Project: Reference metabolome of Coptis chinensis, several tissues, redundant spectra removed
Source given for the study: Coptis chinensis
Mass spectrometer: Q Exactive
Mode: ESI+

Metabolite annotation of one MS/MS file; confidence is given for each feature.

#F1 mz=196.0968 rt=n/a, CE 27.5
[87.045,42] <C4H7O2+>;
[110.060,50] <C6H8NO+ loss of C4H6O2>;
[121.065,100] <C8H9O+ loss of C2H5NO2>;
[135.045,8] <C8H7O2+ loss of C2H7NO>;
[150.092,10] <C9H12NO+ loss of CH2O2>;
[151.075,7] <C9H11O2+ loss of CH3NO>;
[161.060,7] <C10H9O2+ loss of H2O + NH3>;
[178.086,25] <C10H12NO2+ loss of H2O>;
[179.070,7] <C10H11O3+ loss of NH3>;
[196.097,62] <precursor>
Call: Likely formula C10H13NO3 ([M+H]+, ion C10H14NO3+). Confidence 0.84.

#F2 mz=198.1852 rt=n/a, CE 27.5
[55.055,57];
[69.071,58] <C5H9+>;
[81.070,37] <C6H9+>;
[83.086,100] <C6H11+>;
[97.101,67] <C7H13+>;
[107.086,41] <C8H11+ loss of C4H13NO>;
[115.964,64];
[163.148,70] <C12H19+ loss of H2O + NH3>;
[181.159,48] <C12H21O+ loss of NH3>;
[198.185,97] <precursor>
Call: Composition C12H24NO+; not identified further. Confidence 1.00.
Candidates for C12H25NO2 [M+H-H2O]+, with the chance of each: 7% 3-hydroxydodecanamide, CCCCCCCCCC(O)CC(N)=O; 3% CCCCCCC(O)CCCCC(N)=O (in silico); 90% other

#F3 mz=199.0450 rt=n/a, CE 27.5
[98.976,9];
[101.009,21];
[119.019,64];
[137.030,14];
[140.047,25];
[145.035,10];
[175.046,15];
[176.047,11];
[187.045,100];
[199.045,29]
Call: Unknown.

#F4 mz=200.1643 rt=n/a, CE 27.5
[67.055,41] <C5H7+>;
[69.071,23] <C5H9+>;
[71.050,14] <C4H7O+>;
[81.071,100] <C6H9+>;
[85.065,32] <C5H9O+>;
[95.086,98] <C7H11+>;
[117.960,11];
[147.117,31] <C11H15+ loss of 2 H2O + NH3>;
[165.127,24] <C11H17O+ loss of H2O + NH3>;
[183.138,11] <C11H19O2+ loss of NH3>
Call: Composition C11H22NO2+; not identified further. Confidence 0.96.

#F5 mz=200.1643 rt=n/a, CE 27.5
[67.055,41] <C5H7+>;
[69.071,23] <C5H9+>;
[71.050,14] <C4H7O+>;
[81.071,100] <C6H9+>;
[85.065,32] <C5H9O+>;
[95.086,98] <C7H11+>;
[117.960,11];
[147.117,31] <C11H15+ loss of 2 H2O + NH3>;
[165.127,24] <C11H17O+ loss of H2O + NH3>;
[183.138,11] <C11H19O2+ loss of NH3>
Call: Composition C11H22NO2+; not identified further. Confidence 0.96.
